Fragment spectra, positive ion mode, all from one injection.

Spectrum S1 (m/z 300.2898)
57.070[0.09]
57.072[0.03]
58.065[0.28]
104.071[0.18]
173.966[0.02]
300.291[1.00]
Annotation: Composition C18H38NO2+; not identified further. Confidence 1.00. tR 10.3 min. Collision energy 35.
Peaks:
m/z 57.070 C4H9+
m/z 58.065 C3H8N+
m/z 104.071 C4H10NO2+ (loss of C14H28)
m/z 300.291 precursor

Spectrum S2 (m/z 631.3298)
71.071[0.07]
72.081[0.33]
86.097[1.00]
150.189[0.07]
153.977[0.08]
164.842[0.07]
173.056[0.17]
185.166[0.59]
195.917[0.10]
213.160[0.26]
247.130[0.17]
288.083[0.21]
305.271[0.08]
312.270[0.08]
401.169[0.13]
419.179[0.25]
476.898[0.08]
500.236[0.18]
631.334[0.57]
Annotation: Likely formula C27H46N6O11 ([M+H]+, ion C27H47N6O11+). Class: Carboxylic acids and derivatives. Confidence 0.98. tR 7.5 min. Collision energy 35.
Peaks:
m/z 72.081 C4H10N+
m/z 86.097 C5H12N+
m/z 173.056 C6H9N2O4+
m/z 185.166 C10H21N2O+
m/z 213.160 C11H21N2O2+
m/z 247.130 C10H19N2O5+
m/z 288.083 C10H14N3O7+
m/z 305.271 C18H33N4+
m/z 312.270 C22H34N+
m/z 401.169 C16H25N4O8+
m/z 419.179 C16H27N4O9+
m/z 500.236 C21H34N5O9+ (loss of C6H13NO2)
m/z 631.334 precursor

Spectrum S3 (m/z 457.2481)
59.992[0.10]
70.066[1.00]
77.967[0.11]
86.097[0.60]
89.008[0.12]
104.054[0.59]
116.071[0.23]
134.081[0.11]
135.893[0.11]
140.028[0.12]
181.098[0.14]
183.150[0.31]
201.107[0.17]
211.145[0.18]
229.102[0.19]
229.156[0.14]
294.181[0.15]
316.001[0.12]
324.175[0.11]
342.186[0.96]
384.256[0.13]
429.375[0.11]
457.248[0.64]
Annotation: Likely formula C21H36N4O5S ([M+H]+, ion C21H37N4O5S+). Class: Polypeptides. Confidence 0.94. tR 7.8 min. Collision energy 35.
Ranked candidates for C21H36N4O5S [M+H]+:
CSCCC(N)C(=O)N1CCCC1C(=O)NC(CC(C)C)C(=O)N1CCCC1C(=O)O (in silico) 0.09
CCC(C)C(NC(=O)C1CCCN1C(=O)C(N)CCSC)C(=O)N1CCCC1C(=O)O (in silico) 0.05
other 0.86
Peaks:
m/z 70.066 C4H8N+
m/z 86.097 C5H12N+
m/z 104.054 C4H10NS+
m/z 116.071 C5H10NO2+
m/z 140.028 C5H6N3S+
m/z 181.098 C9H13N2O2+
m/z 183.150 C10H19N2O+
m/z 201.107 C9H17N2OS+
m/z 211.145 C11H19N2O2+
m/z 229.156 C11H21N2O3+
m/z 324.175 C16H26N3O2S+ (loss of C5H11NO3)
m/z 342.186 C16H28N3O3S+ (loss of C5H9NO2)
m/z 384.256 C19H36N4O2S+•
m/z 457.248 precursor

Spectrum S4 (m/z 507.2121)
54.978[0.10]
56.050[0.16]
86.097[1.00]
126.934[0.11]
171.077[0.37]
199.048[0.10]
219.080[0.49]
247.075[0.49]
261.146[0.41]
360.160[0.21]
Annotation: Likely formula C20H34N4O9S ([M+H]+, ion C20H35N4O9S+). Class: Polypeptides. Confidence 0.99. tR 6.4 min. Collision energy 35.
Ranked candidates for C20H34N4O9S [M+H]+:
CSCCC(NC(=O)C(N)CC(=O)O)C(=O)NC(CC(C)C)C(=O)NC(CCC(=O)O)C(=O)O (in silico) 0.07
CCC(C)C(NC(=O)C(CCSC)NC(=O)C(N)CC(=O)O)C(=O)NC(CCC(=O)O)C(=O)O (in silico) 0.03
other 0.90
Peaks:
m/z 56.050 C3H6N+
m/z 86.097 C5H12N+
m/z 171.077 C7H11N2O3+
m/z 199.048 C6H7N4O4+
m/z 219.080 C8H15N2O3S+
m/z 261.146 C11H21N2O5+
m/z 360.160 C15H26N3O5S+ (loss of C5H9NO4)

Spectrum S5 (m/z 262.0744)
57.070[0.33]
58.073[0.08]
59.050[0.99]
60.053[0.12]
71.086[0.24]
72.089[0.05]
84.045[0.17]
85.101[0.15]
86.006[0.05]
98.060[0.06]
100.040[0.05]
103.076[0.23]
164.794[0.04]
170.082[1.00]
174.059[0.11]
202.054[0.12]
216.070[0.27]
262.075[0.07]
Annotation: Composition C10H16NO5S+; not identified further. Class: Carboxylic acids and derivatives. Confidence 0.95. tR 7.7 min. Collision energy 35.
Peaks:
m/z 57.070 C4H9+
m/z 59.050 C3H7O+
m/z 71.086 C5H11+ (loss of C5H5NO5S)
m/z 84.045 C4H6NO+ (loss of C6H10O4S)
m/z 85.101 C6H13+ (loss of C4H3NO5S)
m/z 86.006 C3H4NS+ (loss of C7H12O5)
m/z 98.060 C5H8NO+ (loss of C5H8O4S)
m/z 100.040 C4H6NO2+ (loss of C6H10O3S)
m/z 103.076 C5H11O2+ (loss of C5H5NO3S)
m/z 170.082 C8H12NO3+ (loss of C2H4O2S)
m/z 174.059 C7H12NO2S+ (loss of C3H4O3)
m/z 202.054 C8H12NO3S+ (loss of C2H4O2)
m/z 216.070 C9H14NO3S+ (loss of CH2O2)
m/z 262.075 precursor

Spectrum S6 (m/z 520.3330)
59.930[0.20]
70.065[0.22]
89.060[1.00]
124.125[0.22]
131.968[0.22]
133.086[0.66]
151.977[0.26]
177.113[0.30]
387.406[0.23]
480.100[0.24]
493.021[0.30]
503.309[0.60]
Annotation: Composition C22H50NO12+; not identified further. Confidence 0.92. tR 7.7 min. Collision energy 35.
Peaks:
m/z 89.060 C4H9O2+
m/z 133.086 C6H13O3+
m/z 177.113 C8H17O4+
m/z 503.309 C22H47O12+ (loss of NH3)

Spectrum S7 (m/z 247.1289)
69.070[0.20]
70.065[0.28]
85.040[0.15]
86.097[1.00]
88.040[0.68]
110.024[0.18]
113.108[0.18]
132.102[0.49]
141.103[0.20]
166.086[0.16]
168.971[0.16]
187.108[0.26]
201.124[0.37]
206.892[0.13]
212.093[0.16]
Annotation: Level 3: C10H18N2O5 | [M+H]+ | aspartylleucine or isomer | CC(C)CC(NC(=O)C(N)CC(=O)O)C(=O)O. Compound class: Carboxylic acids and derivatives. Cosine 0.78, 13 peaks. tR 5.0 min. Collision energy 35.
Peaks:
m/z 69.070 C5H9+ (loss of C5H10N2O5)
m/z 70.065 C4H8N+ (loss of C6H11NO5)
m/z 85.040 C3H5N2O+ (loss of C7H14O4)
m/z 86.097 C5H12N+ (loss of C5H7NO5)
m/z 88.040 C3H6NO2+ (loss of C7H13NO3)
m/z 110.024 C5H4NO2+ (loss of C5H15NO3)
m/z 113.108 C6H13N2+ (loss of C4H6O5)
m/z 132.102 C6H14NO2+ (loss of C4H5NO3)
m/z 141.103 C7H13N2O+ (loss of C3H6O4)
m/z 187.108 C8H15N2O3+ (loss of C2H4O2)
m/z 201.124 C9H17N2O3+ (loss of CH2O2)
m/z 212.093 C10H14NO4+ (loss of H2O + NH3)

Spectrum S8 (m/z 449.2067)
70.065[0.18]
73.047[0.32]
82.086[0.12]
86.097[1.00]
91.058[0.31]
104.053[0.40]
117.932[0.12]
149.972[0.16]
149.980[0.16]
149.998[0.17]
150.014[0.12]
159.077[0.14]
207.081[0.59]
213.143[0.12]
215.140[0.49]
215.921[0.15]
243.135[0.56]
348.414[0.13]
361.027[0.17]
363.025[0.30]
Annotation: Likely formula C18H32N4O7S ([M+H]+, ion C18H33N4O7S+). Class: Polypeptides. Confidence 0.95. tR 6.1 min. Collision energy 35.
Peaks:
m/z 70.065 C4H8N+
m/z 86.097 C5H12N+
m/z 91.058 C4H11S+
m/z 104.053 C4H10NS+
m/z 159.077 C6H11N2O3+
m/z 213.143 C11H21N2S+
m/z 215.140 C10H19N2O3+
m/z 243.135 C11H19N2O4+

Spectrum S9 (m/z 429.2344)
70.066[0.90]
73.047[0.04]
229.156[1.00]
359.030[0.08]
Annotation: Likely formula C19H32N4O7 ([M+H]+, ion C19H33N4O7+). Class: Polypeptides. Confidence 0.96. tR 6.3 min. Collision energy 35.
Peaks:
m/z 70.066 C4H8N+
m/z 229.156 C11H21N2O3+

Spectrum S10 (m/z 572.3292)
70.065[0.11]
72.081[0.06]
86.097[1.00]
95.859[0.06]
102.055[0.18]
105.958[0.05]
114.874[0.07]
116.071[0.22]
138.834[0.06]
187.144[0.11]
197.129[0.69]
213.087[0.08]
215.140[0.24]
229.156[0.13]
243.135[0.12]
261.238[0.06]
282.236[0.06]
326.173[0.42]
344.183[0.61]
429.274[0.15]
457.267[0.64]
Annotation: Likely formula C26H45N5O9 ([M+H]+, ion C26H46N5O9+). Class: Polypeptides. Confidence 0.99. tR 7.6 min. Collision energy 35.
Peaks:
m/z 70.065 C4H8N+
m/z 72.081 C4H10N+
m/z 86.097 C5H12N+
m/z 102.055 C4H8NO2+
m/z 116.071 C5H10NO2+
m/z 187.144 C9H19N2O2+
m/z 197.129 C10H17N2O2+
m/z 213.087 C9H13N2O4+
m/z 215.140 C10H19N2O3+
m/z 229.156 C11H21N2O3+
m/z 243.135 C11H19N2O4+
m/z 326.173 C15H24N3O5+
m/z 344.183 C15H26N3O6+
m/z 429.274 C20H37N4O6+ (loss of C6H9NO3)
m/z 457.267 C21H37N4O7+ (loss of C5H9NO2)

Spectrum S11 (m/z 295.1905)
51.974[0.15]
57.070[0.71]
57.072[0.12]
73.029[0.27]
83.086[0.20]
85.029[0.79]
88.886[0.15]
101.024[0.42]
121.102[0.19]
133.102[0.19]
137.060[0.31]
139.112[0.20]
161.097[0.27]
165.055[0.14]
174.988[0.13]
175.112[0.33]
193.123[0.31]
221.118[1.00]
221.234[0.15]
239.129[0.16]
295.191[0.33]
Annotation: Likely formula C17H26O4 ([M+H]+, ion C17H27O4+). Confidence 0.86. tR 9.6 min. Collision energy 35.
Peaks:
m/z 57.070 C4H9+
m/z 73.029 C3H5O2+
m/z 83.086 C6H11+
m/z 85.029 C4H5O2+
m/z 101.024 C4H5O3+ (loss of C13H22O)
m/z 121.102 C9H13+ (loss of C8H14O4)
m/z 133.102 C10H13+ (loss of C7H14O4)
m/z 137.060 C8H9O2+ (loss of C9H18O2)
m/z 139.112 C9H15O+ (loss of C8H12O3)
m/z 161.097 C11H13O+ (loss of C6H14O3)
m/z 165.055 C9H9O3+ (loss of C8H18O)
m/z 175.112 C12H15O+ (loss of C5H12O3)
m/z 193.123 C12H17O2+ (loss of C5H10O2)
m/z 221.118 C13H17O3+ (loss of C4H10O)
m/z 239.129 C13H19O4+ (loss of C4H8)
m/z 295.191 precursor

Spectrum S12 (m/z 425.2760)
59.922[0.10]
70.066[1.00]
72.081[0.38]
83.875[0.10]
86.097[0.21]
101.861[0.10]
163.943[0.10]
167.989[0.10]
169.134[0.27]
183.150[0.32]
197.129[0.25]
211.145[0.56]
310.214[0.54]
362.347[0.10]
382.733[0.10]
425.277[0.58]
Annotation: Likely formula C21H36N4O5 ([M+H]+, ion C21H37N4O5+). Confidence 0.97. tR 7.6 min. Collision energy 35.
Ranked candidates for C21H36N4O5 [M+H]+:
CC(C)CC(N)C(=O)N1CCCC1C(=O)NC(C(=O)N1CCCC1C(=O)O)C(C)C (in silico) 0.11
CCC(C)C(N)C(=O)N1CCCC1C(=O)NC(C(=O)N1CCCC1C(=O)O)C(C)C (in silico) 0.03
other 0.86
Peaks:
m/z 70.066 C4H8N+
m/z 72.081 C4H10N+
m/z 86.097 C5H12N+
m/z 169.134 C9H17N2O+
m/z 183.150 C10H19N2O+
m/z 197.129 C10H17N2O2+
m/z 211.145 C11H19N2O2+
m/z 310.214 C16H28N3O3+ (loss of C5H9NO2)
m/z 425.277 precursor

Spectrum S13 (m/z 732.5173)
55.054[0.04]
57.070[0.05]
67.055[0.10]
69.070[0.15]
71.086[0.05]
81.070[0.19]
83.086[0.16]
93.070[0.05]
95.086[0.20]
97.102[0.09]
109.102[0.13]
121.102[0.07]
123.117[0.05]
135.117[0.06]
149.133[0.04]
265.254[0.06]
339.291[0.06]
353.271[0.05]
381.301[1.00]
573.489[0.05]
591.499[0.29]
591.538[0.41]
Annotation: Composition C39H75NO9P+; not identified further. Class: Glycerophospholipids. Confidence 0.92. tR 11.5 min. Collision energy 35.
Peaks:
m/z 55.054 C4H7+
m/z 57.070 C4H9+
m/z 67.055 C5H7+
m/z 69.070 C5H9+
m/z 71.086 C5H11+
m/z 81.070 C6H9+
m/z 83.086 C6H11+
m/z 93.070 C7H9+
m/z 95.086 C7H11+
m/z 97.102 C7H13+
m/z 109.102 C8H13+
m/z 121.102 C9H13+
m/z 123.117 C9H15+
m/z 135.117 C10H15+
m/z 149.133 C11H17+
m/z 265.254 C18H33O+
m/z 339.291 C21H39O3+
m/z 353.271 C21H37O4+
m/z 381.301 C23H41O4+
m/z 573.489 C37H65O4+ (loss of C2H10NO5P)
m/z 591.499 C37H67O5+ (loss of C2H8NO4P)
m/z 591.538 C38H71O4+ (loss of CH4NO5P)

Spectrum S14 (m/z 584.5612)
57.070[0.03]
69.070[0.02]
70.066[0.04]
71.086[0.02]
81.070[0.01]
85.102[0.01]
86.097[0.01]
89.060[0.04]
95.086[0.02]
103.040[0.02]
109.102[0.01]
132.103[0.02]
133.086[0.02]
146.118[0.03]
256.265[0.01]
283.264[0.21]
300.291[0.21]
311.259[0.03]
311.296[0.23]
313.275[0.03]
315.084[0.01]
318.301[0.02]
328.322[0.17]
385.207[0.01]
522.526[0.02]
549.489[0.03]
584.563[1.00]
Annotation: Ion formula probably C36H74NO4+. Confidence 0.70. tR 11.3 min. Collision energy 35.
Peaks:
m/z 57.070 C4H9+
m/z 69.070 C5H9+
m/z 71.086 C5H11+
m/z 81.070 C6H9+
m/z 85.102 C6H13+
m/z 95.086 C7H11+
m/z 103.040 C4H7O3+
m/z 109.102 C8H13+
m/z 256.265 C16H34NO+
m/z 283.264 C18H35O2+
m/z 300.291 C18H38NO2+
m/z 311.259 C19H35O3+
m/z 311.296 C20H39O2+
m/z 313.275 C19H37O3+
m/z 318.301 C18H40NO3+
m/z 328.322 C20H42NO2+
m/z 522.526 C34H68NO2+ (loss of C2H6O2)
m/z 584.563 precursor

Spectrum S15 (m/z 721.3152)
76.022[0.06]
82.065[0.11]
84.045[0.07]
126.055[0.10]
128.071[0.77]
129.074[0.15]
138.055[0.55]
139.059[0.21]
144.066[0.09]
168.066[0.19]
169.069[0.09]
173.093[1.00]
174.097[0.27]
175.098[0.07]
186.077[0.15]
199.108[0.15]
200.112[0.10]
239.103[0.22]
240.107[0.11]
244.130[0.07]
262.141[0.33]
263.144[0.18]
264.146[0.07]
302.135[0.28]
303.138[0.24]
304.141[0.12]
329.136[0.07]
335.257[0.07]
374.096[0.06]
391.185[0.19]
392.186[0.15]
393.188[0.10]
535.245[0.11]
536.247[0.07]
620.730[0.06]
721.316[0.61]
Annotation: Formula only (level 4): C38H43F3N6O3S, [M+H]+. tR 5.2 min. Collision energy 35.
Peaks:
m/z 76.022 C2H6NS+
m/z 82.065 C5H8N+
m/z 84.045 C4H6NO+
m/z 126.055 C6H8NO2+
m/z 128.071 C6H10NO2+
m/z 138.055 C7H8NO2+
m/z 144.066 C6H10NO3+
m/z 173.093 C7H13N2O3+
m/z 200.112 C10H18NOS+
m/z 239.103 C9H17F2N2OS+
m/z 262.141 C16H18F2N+
m/z 721.316 precursor

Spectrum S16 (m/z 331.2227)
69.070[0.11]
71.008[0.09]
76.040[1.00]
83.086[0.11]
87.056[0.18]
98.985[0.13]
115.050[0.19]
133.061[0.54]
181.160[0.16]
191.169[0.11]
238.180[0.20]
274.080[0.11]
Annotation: Likely formula C16H30N2O5 ([M+H]+, ion C16H31N2O5+). Class: Carboxylic acids and derivatives. Confidence 0.96. tR 9.3 min. Collision energy 35.
Ranked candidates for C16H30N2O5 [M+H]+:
CCCCCCCCCC(O)CC(=O)NCC(=O)NCC(=O)O (in silico) 0.20
other 0.80
Peaks:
m/z 69.070 C5H9+
m/z 76.040 C2H6NO2+
m/z 83.086 C6H11+
m/z 87.056 C3H7N2O+
m/z 115.050 C4H7N2O2+
m/z 133.061 C4H9N2O3+ (loss of C12H22O2)
m/z 181.160 C12H21O+ (loss of C4H10N2O4)
m/z 191.169 C13H21N+•
m/z 238.180 C14H24NO2+ (loss of C2H7NO3)

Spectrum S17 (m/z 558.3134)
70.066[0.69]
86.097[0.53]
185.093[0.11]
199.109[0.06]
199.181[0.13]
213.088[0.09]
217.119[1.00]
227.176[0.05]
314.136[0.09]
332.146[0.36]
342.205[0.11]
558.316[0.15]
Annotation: Likely formula C25H43N5O9 ([M+H]+, ion C25H44N5O9+). Class: Polypeptides. Confidence 0.99. tR 6.8 min. Collision energy 35.
Peaks:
m/z 70.066 C4H8N+
m/z 86.097 C5H12N+
m/z 185.093 C8H13N2O3+
m/z 199.109 C9H15N2O3+
m/z 199.181 C11H23N2O+
m/z 213.088 C9H13N2O4+
m/z 217.119 C9H17N2O4+
m/z 227.176 C12H23N2O2+
m/z 314.136 C13H20N3O6+
m/z 332.146 C13H22N3O7+
m/z 342.205 C16H28N3O5+
m/z 558.316 precursor

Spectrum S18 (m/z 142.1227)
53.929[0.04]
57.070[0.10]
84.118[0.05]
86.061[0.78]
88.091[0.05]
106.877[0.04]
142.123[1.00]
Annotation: Composition C8H16NO+; not identified further. Confidence 0.98. tR 8.2 min. Collision energy 35.
Peaks:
m/z 57.070 C4H9+ (loss of C4H7NO)
m/z 86.061 C4H8NO+ (loss of C4H8)
m/z 142.123 precursor

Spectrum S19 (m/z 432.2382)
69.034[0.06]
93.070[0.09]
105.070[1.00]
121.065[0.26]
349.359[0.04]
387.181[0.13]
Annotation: Ion formula probably C24H34NO6+. Confidence 0.85. tR 9.3 min. Collision energy 35.
Peaks:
m/z 69.034 C4H5O+
m/z 93.070 C7H9+
m/z 105.070 C8H9+
m/z 121.065 C8H9O+
m/z 387.181 C22H27O6+ (loss of C2H7N)

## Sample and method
Organism: Vibrio cholerae
Mass spectrometer: Thermo Fusion Orbitrap
Sample metadata: strain: N16961 background; material: bacterial cells; method: rp pos; factor: mutanat; sample source: Bacterial origin
Title: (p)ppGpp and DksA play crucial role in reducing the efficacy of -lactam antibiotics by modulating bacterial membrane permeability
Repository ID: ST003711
